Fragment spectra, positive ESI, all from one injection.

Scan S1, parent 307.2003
84.0809,2 <C5H10N+>
86.0963,13 <C5H12N+>
95.0487,1
97.0647,1
101.0343,5 <C3H5N2O2+>
105.0697,13 <C8H9+>
109.0645,15 <C7H9O+>
111.0917,3 <C6H11N2+>
113.0343,1 <C4H5N2O2+>
121.0645,3 <C8H9O+>
129.1020,1
132.1019,2 <C6H14NO2+>
149.0959,1
151.1115,3 <C10H15O+>
157.0970,5 <C7H13N2O2+>
163.0866,3 <C9H11N2O+>
170.0595,7
177.0914,1
177.1276,2 <C12H17O+>
205.1335,1
219.1498,2 <C13H19N2O+>
219.1721,1
261.1955,23 <C16H25N2O+>
289.1891,1 <C17H25N2O2+>
307.2010,100 <C17H27N2O3+ (precursor)>
Annotation: C17H27N2O3+; most likely C17H26N2O3 as [M+H]+. No structure assigned. Confidence 0.90. Eluted at 3.4 min.

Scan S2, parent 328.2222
86.0963,3
98.0598,2
104.0526,2
110.0711,2
116.0703,2
126.0545,1
129.1019,2
132.1016,1
156.0761,1
169.1331,13 <C9H17N2O+>
183.1487,5 <C10H19N2O+>
197.1279,13 <C10H17N2O2+>
211.1437,1
215.1391,2
229.1542,100 <C11H21N2O3+>
328.2221,16 <C16H30N3O4+ (precursor)>
Annotation: C16H30N3O4+; most likely C16H29N3O4 as [M+H]+. No structure assigned. Class: Carboxylic acids and derivatives. Confidence 0.98. Eluted at 1.8 min.
Chance of each structure for C16H29N3O4 [M+H]+: Diprotin B, CC(C)CC(NC(=O)C1CCCN1C(=O)C(N)C(C)C)C(=O)O: 0.50 | CCC(C)C(NC(=O)C1CCCN1C(=O)C(N)C(C)C)C(=O)O: 0.31 | not listed: 0.19

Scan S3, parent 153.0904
79.0542,92 <C6H7+>
81.0334,5 <C5H5O+>
81.0698,31 <C6H9+>
83.0489,3
83.0855,8 <C6H11+>
89.0018,7
91.0540,18 <C7H7+>
93.0697,71 <C7H9+>
94.0729,4
95.0490,5 <C6H7O+>
95.0853,3
97.0645,7 <C6H9O+>
97.1009,10 <C7H13+>
98.0069,4
100.0136,3
105.0695,5 <C8H9+>
107.0490,7 <C7H7O+>
107.0853,92 <C8H11+>
109.0645,65 <C7H9O+>
111.0801,100 <C7H11O+>
115.0541,5
117.0695,36 <C9H9+>
117.9593,3
123.0801,4 <C8H11O+>
125.0958,33 <C8H13O+>
135.0801,94 <C9H11O+>
136.0836,5
153.0907,89 <C9H13O2+ (precursor)>
Annotation: Composition C9H13O2+; not identified further. Confidence 1.00. Eluted at 5.7 min.

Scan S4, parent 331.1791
162.0910,2
183.0912,22 <C12H11N2+>
196.0752,13 <C13H10NO+>
210.0916,3
223.0984,1
238.1221,100 <C16H16NO+>
239.1299,100 <C16H17NO+•>
287.1170,10 <C19H15N2O+>
288.1245,9
289.1330,2
290.1393,1
303.1479,5 <C20H19N2O+>
316.1564,5
331.1794,60 <C22H23N2O+ (precursor)>
Annotation: Composition C22H23N2O+; not identified further. Confidence 0.95. Eluted at 5.8 min.

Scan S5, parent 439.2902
86.0963,58 <C5H12N+>
98.0598,5 <C5H8NO+>
116.0703,30 <C5H10NO2+>
126.0546,5 <C6H8NO2+>
167.1536,1
183.1487,86 <C10H19N2O+>
211.1436,100 <C11H19N2O2+>
229.1541,26 <C11H21N2O3+>
255.1695,3
296.2325,2
324.2272,35 <C17H30N3O3+>
326.2064,12 <C16H28N3O4+>
439.2904,28 <C22H39N4O5+ (precursor)>
Annotation: C22H39N4O5+; most likely C22H38N4O5 as [M+H]+. No structure assigned. Confidence 1.00. Eluted at 2.4 min.
Chance of each structure for C22H38N4O5 [M+H]+: CC(C)CC(N)C(=O)N1CCCC1C(=O)NC(CC(C)C)C(=O)N1CCCC1C(=O)O (in silico): 0.07 | CCC(C)C(N)C(=O)N1CCCC1C(=O)NC(CC(C)C)C(=O)N1CCCC1C(=O)O (in silico): 0.04 | CCC(C)C(NC(=O)C1CCCN1C(=O)C(N)CC(C)C)C(=O)N1CCCC1C(=O)O (in silico): 0.03 | not listed: 0.86

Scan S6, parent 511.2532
86.0962,3
130.0645,13 <C9H8N+>
166.1224,1
194.1176,2
227.0945,1
227.1175,68 <C14H15N2O+>
229.1540,14 <C11H21N2O3+>
255.1122,100 <C15H15N2O2+>
283.1063,37 <C16H15N2O3+>
380.1617,6
511.2524,3 <C27H35N4O6+ (precursor)>
Annotation: C27H35N4O6+; most likely C27H34N4O6 as [M+H]+. No structure assigned. Confidence 0.95. Eluted at 3.2 min.

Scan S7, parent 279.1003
80.9477,1
81.0699,4
95.0853,4
105.0331,1
109.1010,2
123.1163,1
145.0280,3
152.0620,2
153.0695,2
165.0693,2
167.0851,50 <C13H11+>
177.0693,2
178.0772,5
179.0850,8 <C14H11+>
181.0643,3
194.0719,2
195.0800,48 <C14H11O+>
205.0632,6 <C15H9O+>
223.0750,100 <C15H11O2+>
233.0592,20 <C16H9O2+>
251.0696,62 <C16H11O3+>
279.0985,2 <C18H15O3+ (precursor)>
Annotation: Composition C18H15O3+; not identified further. Confidence 1.00. Eluted at 5.1 min.

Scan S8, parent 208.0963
84.9597,4
91.0541,1
103.0540,1
105.0696,2
110.0710,4
120.0805,60 <C8H10N+>
125.9862,1
131.0488,1
133.0646,1
143.9966,2
148.0753,1
149.0596,1
150.0671,9 <C9H10O2+•>
162.0910,9 <C10H12NO+>
165.0907,52 <C10H13O2+>
166.0859,16 <C9H12NO2+>
179.0702,1
180.1011,1
190.0855,4 <C11H12NO2+>
191.0678,1
208.0963,100 <C11H14NO3+ (precursor)>
Annotation: C11H14NO3+; most likely C11H13NO3 as [M+H]+. No structure assigned. Confidence 0.98. Eluted at 2.2 min.
Chance of each structure for C11H13NO3 [M+H]+: N-acetylphenylalanine, CC(=O)NC(Cc1ccccc1)C(=O)O: 0.17 | Corydaldine, COc1cc2c(cc1OC)C(O)=NCC2: 0.17 | 6,7-dihydroxy-5,8-dimethyl-3,4-dihydro-2H-isoquinolin-1-one, Cc1c(O)c(O)c(C)c2c1CCNC2=O: 0.03 | not listed: 0.63

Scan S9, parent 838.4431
86.0602,18 <C4H8NO+>
86.0963,28 <C5H12N+>
104.0532,8
110.0711,15 <C5H8N3+>
116.0704,4
120.0806,17 <C8H10N+>
127.0862,19 <C6H11N2O+>
129.1022,4 <C6H13N2O+>
136.0756,9 <C8H10NO+>
143.0811,9 <C6H11N2O2+>
155.0812,92 <C7H11N2O2+>
169.1331,4 <C9H17N2O+>
171.0761,11 <C7H11N2O3+>
183.1489,100 <C10H19N2O+>
201.1049,4
211.1440,9 <C11H19N2O2+>
217.1337,26 <C13H17N2O+>
230.1134,54
240.1699,17 <C12H22N3O2+>
245.1270,13 <C14H17N2O2+>
252.1339,35 <C12H18N3O3+>
337.2227,81
342.1843,4
365.2186,39
577.2981,5
594.3238,48
609.3365,14
838.4424,33 <C41H60N9O10+ (precursor)>
Annotation: C41H60N9O10+; most likely C41H59N9O10 as [M+H]+. No structure assigned. Confidence 0.93. Eluted at 2.4 min.
Chance of each structure for C41H59N9O10 [M+H]+: CCC(C)C(NC(=O)C1CCCN1C(=O)CNC(=O)C1CCCN1C(=O)C(Cc1ccccc1)NC(=O)C1CCCN1)C(=O)N1CCCC1C(=O)NC(CC(N)=O)C(=O)O: 0.45 | CC(C)CC(NC(=O)C1CCCN1C(=O)CNC(=O)C1CCCN1C(=O)C(Cc1ccccc1)NC(=O)C1CCCN1)C(=O)N1CCCC1C(=O)NC(CC(N)=O)C(=O)O (in silico): 0.04 | not listed: 0.51

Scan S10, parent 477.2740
84.0805,1
86.0963,3
120.0803,2
192.1007,1
204.1004,1
228.1005,2
240.1013,2
241.1091,2
242.1169,2
256.1319,2
257.1519,1
270.1481,77 <C17H20NO2+>
271.1519,1
272.1636,15 <C17H22NO2+>
274.1791,2
477.2740,100 <C29H37N2O4+ (precursor)>
Annotation: C29H37N2O4+; most likely C29H36N2O4 as [M+H]+. No structure assigned. Confidence 0.98. Eluted at 2.3 min.
Chance of each structure for C29H36N2O4 [M+H]+: Emetamine, CCC1CN2CCc3cc(OC)c(OC)cc3C2CC1Cc1nccc2cc(OC)c(OC)cc12: 0.37 | not listed: 0.63

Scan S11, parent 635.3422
84.0442,2
86.0599,4 <C4H8NO+>
86.0963,23 <C5H12N+>
98.0599,3
110.0711,3
116.0704,2
120.0807,4
126.0547,6 <C6H8NO2+>
127.0861,3
129.1019,2
155.0810,2
167.1178,2
171.0759,3
181.0972,3
183.1489,6 <C10H19N2O+>
195.1120,5 <C10H15N2O2+>
199.1070,5 <C9H15N2O3+>
209.0918,2
211.1437,7 <C11H19N2O2+>
217.1180,57
294.1805,2
296.1596,12 <C14H22N3O4+>
314.1699,100 <C14H24N3O5+>
391.2324,6
419.2287,5
427.2543,7 <C20H35N4O6+>
617.3277,4
635.3425,3 <C30H47N6O9+ (precursor)>
Annotation: C30H47N6O9+; most likely C30H46N6O9 as [M+H]+. No structure assigned. Class: Polypeptides. Confidence 0.94. Eluted at 2.2 min.
Chance of each structure for C30H46N6O9 [M+H]+: CC(C)CC(NC(=O)C1CCCN1C(=O)C1CCC(=O)N1)C(=O)N1CCCC1C(=O)N1CCCC1C(=O)NC(C(=O)O)C(C)O (in silico): 0.13 | CCC(C)C(NC(=O)C1CCCN1C(=O)C1CCC(=O)N1)C(=O)N1CCCC1C(=O)N1CCCC1C(=O)NC(C(=O)O)C(C)O (in silico): 0.03 | not listed: 0.84

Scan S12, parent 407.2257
84.0796,2
86.0589,3
86.0953,9 <C5H12N+>
110.0699,2
120.0804,2
127.0852,1
129.1018,3 <C6H13N2O+>
136.0742,2
138.0514,2
195.0727,2
211.1048,19 <C8H16N2NaO3+>
229.1180,1
279.1302,2
292.2010,1
308.1569,73 <C13H23N3NaO4+>
362.1684,1
407.2271,100 <C18H32N4NaO5+ (precursor)>
Annotation: C18H32N4NaO5+; most likely C18H32N4O5 as [M+Na]+. No structure assigned. Class: Polypeptides. Confidence 0.98. Eluted at 1.9 min.
Chance of each structure for C18H32N4O5 [M+Na]+: CCC(C)C(N)C(=O)NCC(=O)N1CCCC1C(=O)NC(C(=O)O)C(C)C (in silico): 0.12 | CC(C)CC(N)C(=O)NCC(=O)N1CCCC1C(=O)NC(C(=O)O)C(C)C (in silico): 0.12 | not listed: 0.76

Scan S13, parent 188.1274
79.0542,10 <C6H7+>
81.0698,7 <C6H9+>
83.0491,2
83.0855,31 <C6H11+>
86.0599,4 <C4H8NO+>
91.0539,2
93.0695,5 <C7H9+>
97.1010,100 <C7H13+>
100.0754,3
100.1118,5 <C6H14N+>
107.0852,18 <C8H11+>
111.0801,1
124.1123,1
125.0958,89 <C8H13O+>
135.0800,1
142.1223,22 <C8H16NO+>
143.1063,7 <C8H15O2+>
153.0906,2
170.1172,2
171.1005,4 <C9H15O3+>
188.1278,8 <C9H18NO3+ (precursor)>
Annotation: C9H18NO3+; most likely C9H17NO3 as [M+H]+. No structure assigned. Confidence 0.92. Eluted at 5.8 min.

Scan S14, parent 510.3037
85.0152,5
89.0596,28
101.0773,4
133.0853,22
135.0802,68 <C9H11O+>
139.0868,4
161.0957,16 <C11H13O+>
223.1325,99 <C13H19O3+>
254.2068,5
267.1585,100 <C15H23O4+>
311.1817,10
Annotation: C27H44NO8+; most likely C27H40O8 as [M+NH4]+. No structure assigned. Class: Benzene and substituted derivatives. Confidence 0.98. Eluted at 3.9 min.
Chance of each structure for C27H40O8 [M+NH4]+: CC(C)(c1ccc(OCCOCCOCCO)cc1)c1ccc(OCCOCCOCCO)cc1: 0.25 | CC(C)(c1ccc(OCCOCCO)cc1)c1ccc(OCCOCCOCCOCCO)cc1 (in silico): 0.08 | CCC(c1ccc(OCCOCCOCCO)cc1)c1ccc(OCCOCCOCCO)cc1: 0.04 | not listed: 0.63

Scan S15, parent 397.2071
84.0442,7 <C4H6NO+>
86.0600,1
86.0962,5 <C5H12N+>
113.0705,2
114.0911,3
115.0863,4 <C5H11N2O+>
116.0702,2
127.0862,4 <C6H11N2O+>
141.0655,5 <C6H9N2O2+>
155.0810,4
169.0603,10 <C7H9N2O3+>
173.0915,2
183.0760,14 <C8H11N2O3+>
183.1487,66 <C10H19N2O+>
220.1068,1
229.1541,100 <C11H21N2O3+>
238.1181,8 <C11H16N3O3+>
266.1127,68 <C12H16N3O4+>
283.1379,2
286.1744,1
351.2019,73 <C17H27N4O4+>
379.1967,3
397.2119,2 <C18H29N4O6+ (precursor)>
Annotation: C18H29N4O6+; most likely C18H28N4O6 as [M+H]+. No structure assigned. Class: Polypeptides. Confidence 0.96. Eluted at 2.0 min.
Chance of each structure for C18H28N4O6 [M+H]+: CCC(C)C(NC(=O)C1CCCN1C(=O)CNC(=O)C1CCC(=O)N1)C(=O)O (in silico): 0.18 | CC(C)CC(NC(=O)C1CCCN1C(=O)CNC(=O)C1CCC(=O)N1)C(=O)O (in silico): 0.05 | not listed: 0.77

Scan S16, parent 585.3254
84.0442,6 <C4H6NO+>
84.0807,4 <C5H10N+>
86.0598,11 <C4H8NO+>
86.0963,48 <C5H12N+>
101.0708,7 <C4H9N2O+>
102.0912,4
115.0862,7 <C5H11N2O+>
116.0702,3
127.0864,5 <C6H11N2O+>
129.1016,4
131.1175,16 <C6H15N2O+>
143.0808,3
155.0813,4 <C7H11N2O2+>
169.1328,4
171.0762,3
183.1122,8 <C9H15N2O2+>
197.1282,4 <C10H17N2O2+>
199.1071,36 <C9H15N2O3+>
208.0951,5
225.1231,8 <C11H17N2O3+>
226.1177,11 <C10H16N3O3+>
227.1021,51
229.1177,20
242.1494,14 <C11H20N3O3+>
247.1276,5 <C10H19N2O5+>
286.1394,4 <C12H20N3O5+>
344.1808,100 <C15H26N3O6+>
486.2552,3
Annotation: C26H45N6O9+; most likely C26H44N6O9 as [M+H]+. No structure assigned. Class: Carboxylic acids and derivatives. Confidence 0.95. Eluted at 1.9 min.
Chance of each structure for C26H44N6O9 [M+H]+: CC(C)CC(N)C(=O)NC(CCC(N)=O)C(=O)N1CCCC1C(=O)NC(CCC(=O)O)C(=O)NC(C(=O)O)C(C)C (in silico): 0.11 | CCC(C)C(N)C(=O)NC(CCC(N)=O)C(=O)N1CCCC1C(=O)NC(CCC(=O)O)C(=O)NC(C(=O)O)C(C)C (in silico): 0.07 | not listed: 0.82

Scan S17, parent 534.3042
89.0596,9
107.0489,2
113.0594,99 <C6H9O2+>
121.0647,1
133.0647,3
133.0855,12
135.0801,24 <C9H11O+>
161.0959,9 <C11H13O+>
205.1221,4
223.1326,4 <C13H19O3+>
267.1584,40 <C15H23O4+>
291.1581,100 <C17H23O4+>
Annotation: C29H44NO8+; most likely C29H40O8 as [M+NH4]+. No structure assigned. Class: Benzene and substituted derivatives. Confidence 0.96. Eluted at 4.9 min.
Chance of each structure for C29H40O8 [M+NH4]+: C=C(C)C(=O)OCCOCCOc1ccc(C(C)(C)c2ccc(OCCOCCOCCO)cc2)cc1 (in silico): 0.21 | not listed: 0.79

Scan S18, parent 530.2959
86.0963,2
120.0805,11 <C8H10N+>
127.0863,27 <C6H11N2O+>
155.0811,28 <C7H11N2O2+>
183.1488,4
187.1072,1
217.1331,3
229.1542,100 <C11H21N2O3+>
245.1279,2
256.1436,1
274.1540,3
284.1384,4
302.1488,6 <C16H20N3O3+>
371.2065,1
376.2224,5 <C20H30N3O4+>
399.2029,1
530.2955,4 <C27H40N5O6+ (precursor)>
Annotation: C27H40N5O6+; most likely C27H39N5O6 as [M+H]+. No structure assigned. Class: Polypeptides. Confidence 0.98. Eluted at 2.6 min.
Chance of each structure for C27H39N5O6 [M+H]+: CCC(C)C(NC(=O)C1CCCN1C(=O)C(Cc1ccccc1)NC(=O)C1CCCN1C(=O)CN)C(=O)O: 0.49 | CC(C)CC(NC(=O)C1CCCN1C(=O)C(Cc1ccccc1)NC(=O)C1CCCN1C(=O)CN)C(=O)O: 0.21 | not listed: 0.30

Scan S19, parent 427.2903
84.0809,2
86.0600,1
86.0964,18 <C5H12N+>
110.0711,2
116.0703,5 <C5H10NO2+>
120.0805,2
129.1019,2
136.0756,3
137.0790,1
169.1333,6 <C9H17N2O+>
171.1494,2
181.0965,1
183.1486,4
185.1645,11 <C10H21N2O+>
197.1279,4
199.1442,3
211.1433,3
213.1591,4 <C11H21N2O2+>
215.1388,100 <C10H19N2O3+>
229.1543,2
233.1284,2
234.1320,3
245.0941,2
262.1258,1
294.1803,2
314.2070,3
358.1780,2
427.2903,2 <C21H39N4O5+ (precursor)>
Annotation: C21H39N4O5+; most likely C21H38N4O5 as [M+H]+. No structure assigned. Class: Polypeptides. Confidence 0.97. Eluted at 2.2 min.
Chance of each structure for C21H38N4O5 [M+H]+: CC(C)CC(NC(=O)C(N)C(C)C)C(=O)N1CCCC1C(=O)NC(C(=O)O)C(C)C: 0.30 | CCC(C)C(NC(=O)C(N)C(C)C)C(=O)N1CCCC1C(=O)NC(C(=O)O)C(C)C (in silico): 0.06 | CC(C)CC(N)C(=O)NC(C(=O)N1CCCC1C(=O)NC(C(=O)O)C(C)C)C(C)C (in silico): 0.03 | CCC(C)C(N)C(=O)NC(C(=O)N1CCCC1C(=O)NC(C(=O)O)C(C)C)C(C)C (in silico): 0.03 | not listed: 0.58

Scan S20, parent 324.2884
81.0697,5 <C6H9+>
82.0651,4
83.0853,1 <C6H11+>
93.0695,2 <C7H9+>
95.0853,3 <C7H11+>
97.1013,1 <C7H13+>
107.0851,1 <C8H11+>
109.1009,2 <C8H13+>
121.1009,3 <C9H13+>
135.1164,3 <C10H15+>
149.1323,2 <C11H17+>
238.0970,11
252.2684,8 <C17H34N+>
264.2679,100 <C18H34N+>
265.2509,2 <C18H33O+>
282.2767,3
294.2773,1 <C19H36NO+>
306.2784,8 <C20H36NO+>
324.2901,2 <C20H38NO2+ (precursor)>
Annotation: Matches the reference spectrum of Cer 18:1;O2/2:0: C20H39NO3, ion [M+H-H2O]+. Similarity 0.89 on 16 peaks. Eluted at 5.5 min.

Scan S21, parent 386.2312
83.0490,1
84.0442,12 <C4H6NO+>
91.0538,1
95.0853,1
101.0593,4
102.0549,7 <C4H8NO2+>
107.0852,3
119.0852,100 <C9H11+>
130.0495,22 <C5H8NO3+>
135.0799,12 <C9H11O+>
148.0600,24 <C5H10NO4+>
235.1318,3
345.2358,2
369.2037,7 <C23H29O4+>
Annotation: Tentative composition C23H32NO4+. Confidence 0.50. Eluted at 5.7 min.

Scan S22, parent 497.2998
110.0960,7 <C7H12N+>
165.0905,5 <C10H13O2+>
179.1061,2 <C11H15O2+>
181.0852,15 <C10H13O3+>
183.1485,2
190.0851,2 <C11H12NO2+>
191.1060,5 <C12H15O2+>
192.1011,14 <C11H14NO2+ from *C1NCCc2cc(OC)c(OC)cc21>
205.1088,5
206.1167,3 <C12H16NO2+ from *CC1NCCc2cc(OC)c(OC)cc21>
208.0961,5 <C11H14NO3+>
243.1243,6
244.1322,7 <C15H18NO2+>
246.1478,7 <C15H20NO2+>
270.1477,2 <C17H20NO2+>
272.1633,91 <C17H22NO2+>
274.1789,11 <C17H24NO2+>
284.1633,3 <C18H22NO2+>
286.1786,4 <C18H24NO2+>
288.1946,3 <C18H26NO2+>
290.1736,18 <C17H24NO3+ from *C1CC2c3cc(OC)c(OC)cc3CC[N+]2([O-])CC1CC>
298.1787,12 <C19H24NO2+>
300.1943,28 <C19H26NO2+>
302.2100,8 <C19H28NO2+>
352.2047,4
462.2621,3
479.2888,20
497.2992,100 <C29H41N2O5+ (precursor)>
Annotation: C29H40N2O5, [M+H]+, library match (level 2). SMILES CCC1C[N+]2([O-])CCc3cc(OC)c(OC)cc3C2CC1CC1NCCc2cc(OC)c(OC)cc21. Class: Alkaloids and derivatives > Emetine alkaloids. Eluted at 2.3 min.

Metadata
Organism: Homo sapiens
MS platform: Q Exactive
Sample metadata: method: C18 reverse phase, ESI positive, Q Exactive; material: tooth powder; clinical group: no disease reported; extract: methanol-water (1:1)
Data set: phase2 1000 teeth
